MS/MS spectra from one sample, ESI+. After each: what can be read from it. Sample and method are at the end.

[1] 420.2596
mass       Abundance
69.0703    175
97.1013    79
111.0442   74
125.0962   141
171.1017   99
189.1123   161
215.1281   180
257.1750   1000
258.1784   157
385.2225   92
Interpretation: Likely formula C20H34O8 ([M+NH4]+, ion C20H38NO8+). Confidence 0.99. Retention time: 254 s.
Peak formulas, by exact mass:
- 69.0703 C5H9+
- 97.1013 C7H13+
- 111.0442 C6H7O2+
- 125.0962 C8H13O+
- 171.1017 C9H15O3+
- 189.1123 C9H17O4+
- 215.1281 C11H19O4+
- 257.1750 C14H25O4+
- 385.2225 C20H33O7+ (loss of H2O + NH3)
Candidates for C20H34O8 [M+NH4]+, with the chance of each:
- CC(C)(COC(=O)CCCCCCCC(=O)O)COC(=O)CCCCC(=O)O (in silico), p=0.21
- other, p=0.79

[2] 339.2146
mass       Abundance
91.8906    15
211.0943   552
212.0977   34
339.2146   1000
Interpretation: Likely formula C17H32O5 ([M+Na]+, ion C17H32NaO5+). Confidence 0.97. Retention time: 267 s.
Peak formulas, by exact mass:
- 211.0943 C9H16NaO4+
- 339.2146 precursor
Candidates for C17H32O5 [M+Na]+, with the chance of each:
- CCC(CCC(C)O)COC(=O)CCCCCCCC(=O)O (in silico), p=0.11
- O=C(O)CCCCCCCC(=O)OCCCCCCCCO (in silico), p=0.06
- other, p=0.83

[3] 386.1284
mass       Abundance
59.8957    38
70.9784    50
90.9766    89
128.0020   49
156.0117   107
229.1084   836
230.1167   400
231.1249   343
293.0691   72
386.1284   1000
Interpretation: Likely formula C18H19N5O3S ([M+H]+, ion C18H20N5O3S+). Likely class: Benzene and substituted derivatives. Confidence 0.97. Retention time: 233 s.
Peak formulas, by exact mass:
- 156.0117 C6H6NO2S+
- 229.1084 C12H13N4O+
- 230.1167 C12H14N4O+•
- 231.1249 C12H15N4O+
- 386.1284 precursor
Candidates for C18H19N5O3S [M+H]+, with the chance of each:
- Nc1ccc(S(=O)(=O)Nc2nc3ccccc3nc2N2CCOCC2)cc1, p=0.11
- other, p=0.89

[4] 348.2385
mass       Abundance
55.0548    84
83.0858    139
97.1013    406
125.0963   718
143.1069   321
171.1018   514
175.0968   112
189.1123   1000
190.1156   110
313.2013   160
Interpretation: Likely formula C17H30O6 ([M+NH4]+, ion C17H34NO6+). Confidence 0.97. Retention time: 255 s.
Peak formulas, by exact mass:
- 55.0548 C4H7+
- 83.0858 C6H11+
- 97.1013 C7H13+
- 125.0963 C8H13O+
- 143.1069 C8H15O2+
- 171.1018 C9H15O3+
- 175.0968 C8H15O4+
- 189.1123 C9H17O4+
- 313.2013 C17H29O5+ (loss of H2O + NH3)

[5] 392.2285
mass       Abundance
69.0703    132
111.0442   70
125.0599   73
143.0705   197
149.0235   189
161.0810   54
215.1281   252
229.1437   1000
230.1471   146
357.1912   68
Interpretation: Likely formula C18H30O8 ([M+NH4]+, ion C18H34NO8+). Confidence 0.98. Retention time: 230 s.
Peak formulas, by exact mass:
- 69.0703 C5H9+
- 111.0442 C6H7O2+
- 125.0599 C7H9O2+
- 143.0705 C7H11O3+
- 149.0235 C8H5O3+
- 161.0810 C7H13O4+
- 215.1281 C11H19O4+
- 229.1437 C12H21O4+
- 357.1912 C18H29O7+ (loss of H2O + NH3)
Candidates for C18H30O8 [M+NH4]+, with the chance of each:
- CC(C)(COC(=O)CCCCCC(=O)O)COC(=O)CCCCC(=O)O (in silico), p=0.17
- CC(CCOC(=O)CCCCC(=O)O)CCOC(=O)CCCCC(=O)O, p=0.03
- other, p=0.80

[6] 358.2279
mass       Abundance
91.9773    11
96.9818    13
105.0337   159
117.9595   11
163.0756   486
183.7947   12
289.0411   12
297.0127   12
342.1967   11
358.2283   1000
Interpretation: Unassigned. Retention time: 260 s.

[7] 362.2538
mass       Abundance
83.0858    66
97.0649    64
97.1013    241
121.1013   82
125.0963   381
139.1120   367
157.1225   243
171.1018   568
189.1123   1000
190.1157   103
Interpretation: Likely formula C18H32O6 ([M+NH4]+, ion C18H36NO6+). Confidence 0.99. Retention time: 267 s.
Peak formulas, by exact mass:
- 83.0858 C6H11+
- 97.0649 C6H9O+
- 97.1013 C7H13+
- 121.1013 C9H13+
- 125.0963 C8H13O+
- 139.1120 C9H15O+
- 157.1225 C9H17O2+
- 171.1018 C9H15O3+
- 189.1123 C9H17O4+

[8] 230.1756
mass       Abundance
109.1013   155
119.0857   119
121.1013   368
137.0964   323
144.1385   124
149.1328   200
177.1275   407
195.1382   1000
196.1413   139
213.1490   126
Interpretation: Likely formula C12H20O3 ([M+NH4]+, ion C12H24NO3+). Likely class: Lactones. Confidence 0.92. Retention time: 209 s.
Peak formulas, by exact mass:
- 109.1013 C8H13+
- 119.0857 C9H11+
- 121.1013 C9H13+
- 137.0964 C9H13O+ (loss of C3H11NO2)
- 149.1328 C11H17+ (loss of CH7NO3)
- 177.1275 C12H17O+ (loss of 2 H2O + NH3)
- 195.1382 C12H19O2+ (loss of H2O + NH3)
- 213.1490 C12H21O3+ (loss of NH3)

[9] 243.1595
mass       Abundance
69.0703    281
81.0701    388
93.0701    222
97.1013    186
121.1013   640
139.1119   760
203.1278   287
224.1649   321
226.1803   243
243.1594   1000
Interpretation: Likely formula C13H22O4 ([M+H]+, ion C13H23O4+). Confidence 0.92. Retention time: 213 s.
Peak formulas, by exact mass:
- 69.0703 C5H9+
- 81.0701 C6H9+
- 93.0701 C7H9+
- 97.1013 C7H13+
- 121.1013 C9H13+
- 139.1119 C9H15O+
- 203.1278 C10H19O4+ (loss of C3H4)
- 243.1594 precursor
Candidates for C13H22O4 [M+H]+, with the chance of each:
- 1,5-dioxacyclopentadecane-6,15-dione, O=C1CCCCCCCCC(=O)OCCCO1, p=0.24
- 2-methyl-1,4-dioxacyclotetradecane-5,14-dione, CC1COC(=O)CCCCCCCCC(=O)O1, p=0.17
- other, p=0.59

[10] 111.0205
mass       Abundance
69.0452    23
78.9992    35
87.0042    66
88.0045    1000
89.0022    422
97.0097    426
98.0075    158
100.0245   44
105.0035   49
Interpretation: No confident match or formula. Retention time: 218 s.

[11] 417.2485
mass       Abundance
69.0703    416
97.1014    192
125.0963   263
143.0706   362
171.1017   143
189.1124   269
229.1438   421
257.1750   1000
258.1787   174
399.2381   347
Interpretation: Likely formula C21H36O8 ([M+H]+, ion C21H37O8+). Confidence 0.98. Retention time: 265 s.
Peak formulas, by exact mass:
- 69.0703 C5H9+
- 97.1014 C7H13+
- 125.0963 C8H13O+
- 143.0706 C7H11O3+
- 171.1017 C9H15O3+
- 189.1124 C9H17O4+
- 229.1438 C12H21O4+
- 257.1750 C14H25O4+
- 399.2381 C21H35O7+ (loss of H2O)
Candidates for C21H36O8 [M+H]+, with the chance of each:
- CC(C)(COC(=O)CCCCCCCC(=O)O)COC(=O)CCCCCC(=O)O (in silico), p=0.18
- other, p=0.82

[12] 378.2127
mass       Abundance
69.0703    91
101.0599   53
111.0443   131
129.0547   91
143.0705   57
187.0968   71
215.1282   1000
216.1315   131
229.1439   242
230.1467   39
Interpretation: Likely formula C17H28O8 ([M+NH4]+, ion C17H32NO8+). Confidence 0.98. Retention time: 220 s.
Peak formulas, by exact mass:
- 69.0703 C5H9+
- 101.0599 C5H9O2+
- 111.0443 C6H7O2+
- 129.0547 C6H9O3+
- 143.0705 C7H11O3+
- 187.0968 C9H15O4+
- 215.1282 C11H19O4+
- 229.1439 C12H21O4+
Candidates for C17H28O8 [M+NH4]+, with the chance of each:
- CC(C)(COC(=O)CCCCC(=O)O)COC(=O)CCCCC(=O)O, p=0.30
- 6-[3-(5-carboxypentanoyloxy)pentoxy]-6-oxohexanoic acid, CCC(CCOC(=O)CCCCC(=O)O)OC(=O)CCCCC(=O)O, p=0.05
- 6-[2-(5-carboxypentanoyloxy)pentoxy]-6-oxohexanoic acid, CCCC(COC(=O)CCCCC(=O)O)OC(=O)CCCCC(=O)O, p=0.03
- other, p=0.62

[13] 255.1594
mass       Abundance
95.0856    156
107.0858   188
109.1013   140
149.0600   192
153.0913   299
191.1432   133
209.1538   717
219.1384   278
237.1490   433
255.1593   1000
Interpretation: Likely formula C14H22O4 ([M+H]+, ion C14H23O4+). Confidence 0.96. Retention time: 234 s.
Peak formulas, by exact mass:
- 95.0856 C7H11+
- 107.0858 C8H11+
- 109.1013 C8H13+
- 153.0913 C9H13O2+
- 191.1432 C13H19O+ (loss of CH2O2 + H2O)
- 209.1538 C13H21O2+ (loss of CH2O2)
- 219.1384 C14H19O2+ (loss of 2 H2O)
- 237.1490 C14H21O3+ (loss of H2O)
- 255.1593 precursor
Candidates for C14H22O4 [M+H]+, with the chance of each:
- 4-methyl-2-octyl-5-oxo-2H-furan-3-carboxylic acid, CCCCCCCCC1OC(=O)C(C)=C1C(=O)O, p=0.19
- other, p=0.81

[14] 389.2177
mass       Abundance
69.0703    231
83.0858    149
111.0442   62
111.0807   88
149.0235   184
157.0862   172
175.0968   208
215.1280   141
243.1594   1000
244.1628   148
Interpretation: Likely formula C19H32O8 ([M+H]+, ion C19H33O8+). Confidence 0.95. Retention time: 242 s.
Peak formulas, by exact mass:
- 69.0703 C5H9+
- 83.0858 C6H11+
- 111.0442 C6H7O2+
- 111.0807 C7H11O+
- 149.0235 C8H5O3+
- 157.0862 C8H13O3+
- 175.0968 C8H15O4+
- 215.1280 C11H19O4+
- 243.1594 C13H23O4+

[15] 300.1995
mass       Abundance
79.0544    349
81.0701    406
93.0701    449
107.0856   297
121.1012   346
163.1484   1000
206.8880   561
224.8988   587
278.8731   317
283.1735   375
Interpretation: The ion is C16H30NO2S+. Confidence 0.93. Retention time: 239 s.
Peak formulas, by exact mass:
- 79.0544 C6H7+
- 81.0701 C6H9+
- 93.0701 C7H9+
- 107.0856 C8H11+
- 121.1012 C9H13+
- 163.1484 C12H19+
- 283.1735 C16H27O2S+ (loss of NH3)

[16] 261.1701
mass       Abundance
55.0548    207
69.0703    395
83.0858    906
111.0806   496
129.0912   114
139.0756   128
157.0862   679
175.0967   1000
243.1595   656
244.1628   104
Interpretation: Likely formula C13H24O5 ([M+H]+, ion C13H25O5+). Likely class: Hydroxy acids and derivatives. Confidence 1.00. Retention time: 208 s.
Peak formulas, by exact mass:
- 55.0548 C4H7+
- 69.0703 C5H9+
- 83.0858 C6H11+
- 111.0806 C7H11O+
- 129.0912 C7H13O2+
- 139.0756 C8H11O2+
- 157.0862 C8H13O3+
- 175.0967 C8H15O4+ (loss of C5H10O)
- 243.1595 C13H23O4+ (loss of H2O)
Candidates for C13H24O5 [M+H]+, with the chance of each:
- CC(C)(CO)COC(=O)CCCCCCC(=O)O (in silico), p=0.12
- 8-(5-hydroxypentoxy)-8-oxooctanoic acid, O=C(O)CCCCCCC(=O)OCCCCCO, p=0.06
- other, p=0.82

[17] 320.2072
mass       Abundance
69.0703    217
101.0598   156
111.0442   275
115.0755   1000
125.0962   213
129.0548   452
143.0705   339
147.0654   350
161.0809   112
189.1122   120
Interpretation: Likely formula C15H26O6 ([M+NH4]+, ion C15H30NO6+). Confidence 0.97. Retention time: 227 s.
Peak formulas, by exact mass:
- 69.0703 C5H9+
- 101.0598 C5H9O2+
- 111.0442 C6H7O2+
- 115.0755 C6H11O2+
- 125.0962 C8H13O+
- 129.0548 C6H9O3+
- 143.0705 C7H11O3+
- 147.0654 C6H11O4+
- 161.0809 C7H13O4+
- 189.1122 C9H17O4+

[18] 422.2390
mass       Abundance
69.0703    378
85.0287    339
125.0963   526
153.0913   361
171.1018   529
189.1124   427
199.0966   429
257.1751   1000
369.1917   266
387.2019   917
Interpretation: Likely formula C19H32O9 ([M+NH4]+, ion C19H36NO9+). Confidence 0.97. Retention time: 224 s.
Peak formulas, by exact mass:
- 69.0703 C5H9+
- 85.0287 C4H5O2+
- 125.0963 C8H13O+
- 153.0913 C9H13O2+
- 171.1018 C9H15O3+
- 189.1124 C9H17O4+
- 199.0966 C10H15O4+
- 257.1751 C14H25O4+
- 369.1917 C19H29O7+ (loss of 2 H2O + NH3)
- 387.2019 C19H31O8+ (loss of H2O + NH3)

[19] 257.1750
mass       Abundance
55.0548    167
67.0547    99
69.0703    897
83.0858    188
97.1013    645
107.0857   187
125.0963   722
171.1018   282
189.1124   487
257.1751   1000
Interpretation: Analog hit: Azelaic acid | O=C(O)CCCCCCCC(=O)O | [M+H]+ | delta +68.0626 | +C5H8. 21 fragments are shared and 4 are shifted. So [M+H]+ of C14H24O4. The link is tentative. May be an in-source fragment of scan 18. Retention time: 224 s.
Peak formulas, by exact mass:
- 55.0548 C4H7+
- 67.0547 C5H7+
- 69.0703 C5H9+
- 83.0858 C6H11+
- 97.1013 C7H13+
- 107.0857 C8H11+
- 125.0963 C8H13O+
- 171.1018 C9H15O3+ (loss of C5H10O)
- 189.1124 C9H17O4+ (loss of C5H8)
- 257.1751 precursor

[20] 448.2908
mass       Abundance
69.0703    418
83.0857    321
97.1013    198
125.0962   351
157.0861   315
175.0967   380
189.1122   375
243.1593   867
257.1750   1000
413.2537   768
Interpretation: Likely formula C22H38O8 ([M+NH4]+, ion C22H42NO8+). Confidence 0.99. Retention time: 275 s.
Peak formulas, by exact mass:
- 69.0703 C5H9+
- 83.0857 C6H11+
- 97.1013 C7H13+
- 125.0962 C8H13O+
- 157.0861 C8H13O3+
- 175.0967 C8H15O4+
- 189.1122 C9H17O4+
- 243.1593 C13H23O4+
- 257.1750 C14H25O4+
- 413.2537 C22H37O7+ (loss of H2O + NH3)
Candidates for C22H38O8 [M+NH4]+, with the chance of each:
- CC(C)(COC(=O)CCCCCCCC(=O)O)COC(=O)CCCCCCC(=O)O (in silico), p=0.18
- other, p=0.82

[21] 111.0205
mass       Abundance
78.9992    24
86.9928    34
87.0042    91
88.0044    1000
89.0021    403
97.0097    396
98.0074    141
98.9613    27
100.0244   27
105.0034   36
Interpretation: No confident match or formula. Retention time: 257 s.

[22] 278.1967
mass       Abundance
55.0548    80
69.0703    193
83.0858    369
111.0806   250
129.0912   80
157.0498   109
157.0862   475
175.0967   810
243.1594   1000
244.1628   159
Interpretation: Likely formula C13H24O5 ([M+NH4]+, ion C13H28NO5+). Confidence 0.99. Retention time: 208 s.
Peak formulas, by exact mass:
- 55.0548 C4H7+
- 69.0703 C5H9+
- 83.0858 C6H11+
- 111.0806 C7H11O+
- 129.0912 C7H13O2+
- 175.0967 C8H15O4+
- 243.1594 C13H23O4+ (loss of H2O + NH3)
Candidates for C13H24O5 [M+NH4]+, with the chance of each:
- CC(C)(CO)COC(=O)CCCCCCC(=O)O (in silico), p=0.17
- 8-(5-hydroxypentoxy)-8-oxooctanoic acid, O=C(O)CCCCCCC(=O)OCCCCCO, p=0.08
- other, p=0.75

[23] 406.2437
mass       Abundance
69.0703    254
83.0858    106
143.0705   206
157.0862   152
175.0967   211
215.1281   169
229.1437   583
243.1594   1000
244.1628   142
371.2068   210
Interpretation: Likely formula C19H32O8 ([M+NH4]+, ion C19H36NO8+). Confidence 0.96. Retention time: 241 s.
Peak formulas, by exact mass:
- 69.0703 C5H9+
- 83.0858 C6H11+
- 143.0705 C7H11O3+
- 157.0862 C8H13O3+
- 175.0967 C8H15O4+
- 215.1281 C11H19O4+
- 229.1437 C12H21O4+
- 243.1594 C13H23O4+
- 371.2068 C19H31O7+ (loss of H2O + NH3)

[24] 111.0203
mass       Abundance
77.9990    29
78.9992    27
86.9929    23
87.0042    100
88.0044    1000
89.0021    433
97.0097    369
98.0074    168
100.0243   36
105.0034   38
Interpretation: Not annotated. Retention time: 229 s.

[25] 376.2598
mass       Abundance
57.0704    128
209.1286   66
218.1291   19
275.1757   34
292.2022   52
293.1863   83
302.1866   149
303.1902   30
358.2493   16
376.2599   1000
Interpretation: The ion is C21H34N3O3+. Likely class: Benzene and substituted derivatives. Confidence 0.93. Retention time: 269 s.
Peak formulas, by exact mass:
- 57.0704 C4H9+
- 209.1286 C11H17N2O2+
- 218.1291 C12H16N3O+
- 275.1757 C16H23N2O2+
- 292.2022 C16H26N3O2+ (loss of C5H8O)
- 293.1863 C16H25N2O3+ (loss of C5H9N)
- 302.1866 C17H24N3O2+ (loss of C4H10O)
- 358.2493 C21H32N3O2+ (loss of H2O)
- 376.2599 precursor

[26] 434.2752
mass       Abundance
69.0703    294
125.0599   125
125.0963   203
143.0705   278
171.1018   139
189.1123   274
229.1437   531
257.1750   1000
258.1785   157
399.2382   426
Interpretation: Likely formula C21H36O8 ([M+NH4]+, ion C21H40NO8+). Confidence 0.99. Retention time: 265 s.
Peak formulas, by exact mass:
- 69.0703 C5H9+
- 125.0599 C7H9O2+
- 125.0963 C8H13O+
- 143.0705 C7H11O3+
- 171.1018 C9H15O3+
- 189.1123 C9H17O4+
- 229.1437 C12H21O4+
- 257.1750 C14H25O4+
- 399.2382 C21H35O7+ (loss of H2O + NH3)
Candidates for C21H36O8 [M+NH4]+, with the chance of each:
- CC(C)(COC(=O)CCCCCCCC(=O)O)COC(=O)CCCCCC(=O)O (in silico), p=0.21
- other, p=0.79

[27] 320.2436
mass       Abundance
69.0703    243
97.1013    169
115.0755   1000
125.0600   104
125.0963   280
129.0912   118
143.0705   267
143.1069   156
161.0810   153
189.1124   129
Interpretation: Likely formula C16H30O5 ([M+NH4]+, ion C16H34NO5+). Confidence 0.96. Retention time: 225 s.
Peak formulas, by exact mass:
- 69.0703 C5H9+
- 97.1013 C7H13+
- 115.0755 C6H11O2+
- 125.0600 C7H9O2+
- 125.0963 C8H13O+
- 129.0912 C7H13O2+
- 143.0705 C7H11O3+
- 143.1069 C8H15O2+
- 161.0810 C7H13O4+
- 189.1124 C9H17O4+
Candidates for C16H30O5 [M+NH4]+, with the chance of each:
- O=C(O)CCCCCC(=O)OCCCCCCCCCO (in silico), p=0.09
- 8-(8-hydroxyoctoxy)-8-oxooctanoic acid, O=C(O)CCCCCCC(=O)OCCCCCCCCO, p=0.06
- 8-(8-hydroxyoctanoyloxy)octanoic acid, O=C(O)CCCCCCCOC(=O)CCCCCCCO, p=0.04
- O=C(O)CCCCCCCC(=O)OCCCCCCCO (in silico), p=0.03
- other, p=0.78

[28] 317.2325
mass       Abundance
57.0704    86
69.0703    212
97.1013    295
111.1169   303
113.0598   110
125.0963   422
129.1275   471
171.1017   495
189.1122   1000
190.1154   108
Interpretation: Likely formula C17H32O5 ([M+H]+, ion C17H33O5+). Confidence 0.97. Retention time: 268 s.
Peak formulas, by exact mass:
- 57.0704 C4H9+
- 69.0703 C5H9+
- 97.1013 C7H13+
- 111.1169 C8H15+
- 113.0598 C6H9O2+
- 125.0963 C8H13O+
- 129.1275 C8H17O+
- 171.1017 C9H15O3+
- 189.1122 C9H17O4+

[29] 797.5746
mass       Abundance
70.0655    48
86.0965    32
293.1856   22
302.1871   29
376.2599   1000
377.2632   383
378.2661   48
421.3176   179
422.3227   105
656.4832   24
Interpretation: Not annotated. Retention time: 271 s.

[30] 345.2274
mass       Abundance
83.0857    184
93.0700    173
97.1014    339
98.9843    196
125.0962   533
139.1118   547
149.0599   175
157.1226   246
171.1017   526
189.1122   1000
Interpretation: Likely formula C18H32O6 ([M+H]+, ion C18H33O6+). Confidence 0.97. Retention time: 268 s.
Peak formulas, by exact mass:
- 83.0857 C6H11+
- 93.0700 C7H9+
- 97.1014 C7H13+
- 125.0962 C8H13O+
- 139.1118 C9H15O+
- 149.0599 C9H9O2+
- 157.1226 C9H17O2+
- 171.1017 C9H15O3+
- 189.1122 C9H17O4+
Candidates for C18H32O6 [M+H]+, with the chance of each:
- O=C(O)CCCCCCCCOC(=O)CCCCCCCC(=O)O (in silico), p=0.10
- CCCCCCC(CC(=O)O)OC(=O)CCCCCCCC(=O)O (in silico), p=0.03
- other, p=0.87

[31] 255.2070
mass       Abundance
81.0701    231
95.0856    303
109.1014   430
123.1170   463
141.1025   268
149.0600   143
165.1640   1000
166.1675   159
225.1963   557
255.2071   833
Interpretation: The ion is C14H27N2O2+. Confidence 0.95. Retention time: 213 s.
Peak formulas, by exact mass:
- 81.0701 C6H9+
- 95.0856 C7H11+
- 109.1014 C8H13+
- 123.1170 C9H15+
- 141.1025 C7H13N2O+
- 165.1640 C12H21+ (loss of C2H6N2O2)
- 225.1963 C13H25N2O+ (loss of CH2O)
- 255.2071 precursor

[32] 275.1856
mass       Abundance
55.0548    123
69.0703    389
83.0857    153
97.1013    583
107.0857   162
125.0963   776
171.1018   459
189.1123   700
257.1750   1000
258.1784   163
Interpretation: Likely formula C14H26O5 ([M+H]+, ion C14H27O5+). Likely class: Hydroxy acids and derivatives. Confidence 0.99. Retention time: 224 s.
Peak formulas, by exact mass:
- 55.0548 C4H7+
- 69.0703 C5H9+
- 83.0857 C6H11+
- 97.1013 C7H13+
- 107.0857 C8H11+
- 125.0963 C8H13O+
- 171.1018 C9H15O3+
- 189.1123 C9H17O4+ (loss of C5H10O)
- 257.1750 C14H25O4+ (loss of H2O)
Candidates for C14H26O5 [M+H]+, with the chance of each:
- neopentyl glycol azelate, CC(C)(CO)COC(=O)CCCCCCCC(=O)O, p=0.30
- 9-(5-hydroxypentoxy)-9-oxononanoic acid, O=C(O)CCCCCCCC(=O)OCCCCCO, p=0.09
- other, p=0.61

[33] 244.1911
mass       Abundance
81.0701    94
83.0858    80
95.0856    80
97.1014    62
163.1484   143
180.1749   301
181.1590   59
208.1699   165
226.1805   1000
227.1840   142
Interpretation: Likely formula C13H25NO3 ([M+H]+, ion C13H26NO3+). Confidence 0.98. Retention time: 220 s.
Peak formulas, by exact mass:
- 81.0701 C6H9+
- 83.0858 C6H11+
- 95.0856 C7H11+
- 97.1014 C7H13+
- 163.1484 C12H19+ (loss of CH7NO3)
- 180.1749 C12H22N+ (loss of CH2O2 + H2O)
- 181.1590 C12H21O+ (loss of CH5NO2)
- 208.1699 C13H22NO+ (loss of 2 H2O)
- 226.1805 C13H24NO2+ (loss of H2O)
Candidates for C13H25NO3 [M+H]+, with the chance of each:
- 13-amino-13-oxotridecanoic acid, NC(=O)CCCCCCCCCCCC(=O)O (in silico), p=0.21
- other, p=0.79

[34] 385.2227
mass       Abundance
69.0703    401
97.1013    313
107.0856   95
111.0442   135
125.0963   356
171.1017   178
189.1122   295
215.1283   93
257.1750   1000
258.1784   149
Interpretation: The ion is C20H33O7+. Another ion of the same compound would help confirm this. Confidence 0.96. Retention time: 255 s.
Peak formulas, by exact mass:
- 69.0703 C5H9+
- 97.1013 C7H13+
- 107.0856 C8H11+
- 111.0442 C6H7O2+
- 125.0963 C8H13O+
- 171.1017 C9H15O3+
- 189.1122 C9H17O4+
- 215.1283 C11H19O4+
- 257.1750 C14H25O4+

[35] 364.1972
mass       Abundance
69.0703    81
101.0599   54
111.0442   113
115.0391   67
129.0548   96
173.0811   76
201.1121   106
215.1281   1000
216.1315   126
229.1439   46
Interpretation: Likely formula C16H26O8 ([M+NH4]+, ion C16H30NO8+). Likely class: Carboxylic acids and derivatives. Confidence 0.99. Retention time: 211 s.
Peak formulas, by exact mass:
- 69.0703 C5H9+
- 101.0599 C5H9O2+
- 111.0442 C6H7O2+
- 115.0391 C5H7O3+
- 129.0548 C6H9O3+
- 173.0811 C8H13O4+
- 201.1121 C10H17O4+
- 215.1281 C11H19O4+
- 229.1439 C12H21O4+

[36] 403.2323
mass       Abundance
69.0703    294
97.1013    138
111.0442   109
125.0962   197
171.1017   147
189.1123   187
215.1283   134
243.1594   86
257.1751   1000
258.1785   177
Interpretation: Likely formula C20H34O8 ([M+H]+, ion C20H35O8+). Confidence 0.98. Retention time: 253 s.
Peak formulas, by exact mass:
- 69.0703 C5H9+
- 97.1013 C7H13+
- 111.0442 C6H7O2+
- 125.0962 C8H13O+
- 171.1017 C9H15O3+
- 189.1123 C9H17O4+
- 215.1283 C11H19O4+
- 243.1594 C13H23O4+
- 257.1751 C14H25O4+
Candidates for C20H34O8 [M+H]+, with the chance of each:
- CC(C)(COC(=O)CCCCCCCC(=O)O)COC(=O)CCCCC(=O)O (in silico), p=0.18
- other, p=0.82

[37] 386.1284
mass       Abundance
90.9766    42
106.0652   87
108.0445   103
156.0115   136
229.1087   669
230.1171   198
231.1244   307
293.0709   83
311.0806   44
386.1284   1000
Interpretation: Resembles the [M+H]+ spectrum of Sulfapyrazole (Cc1cc(NS(=O)(=O)c2ccc(N)cc2)n(-c2ccccc2)n1, m/z 329.1067); the precursor differs by +C2H3NO. 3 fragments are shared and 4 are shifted. So [M+H]+ of C18H19N5O3S. Treat the relationship as a lead only. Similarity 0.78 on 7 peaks. Retention time: 264 s.
Peak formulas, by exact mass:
- 106.0652 C7H8N+
- 108.0445 C6H6NO+
- 156.0115 C6H6NO2S+
- 229.1087 C12H13N4O+
- 230.1171 C14H16NO2+
- 231.1244 C12H15N4O+
- 293.0709 C12H13N4O3S+ (loss of C6H7N)
- 386.1284 precursor

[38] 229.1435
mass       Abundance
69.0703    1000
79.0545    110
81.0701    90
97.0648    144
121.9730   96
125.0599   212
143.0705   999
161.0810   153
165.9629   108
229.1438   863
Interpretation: The ion is C12H21O4+. Confidence 1.00. Retention time: 221 s.
Peak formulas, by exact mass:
- 69.0703 C5H9+
- 79.0545 C6H7+
- 81.0701 C6H9+
- 97.0648 C6H9O+
- 125.0599 C7H9O2+
- 143.0705 C7H11O3+ (loss of C5H10O)
- 161.0810 C7H13O4+ (loss of C5H8)
- 229.1438 precursor

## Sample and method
Organism: Mus musculus
MS platform: Q Exactive
Sample: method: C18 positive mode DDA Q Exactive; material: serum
Project: Maternal Infant Mouse Antibiotics
MassIVE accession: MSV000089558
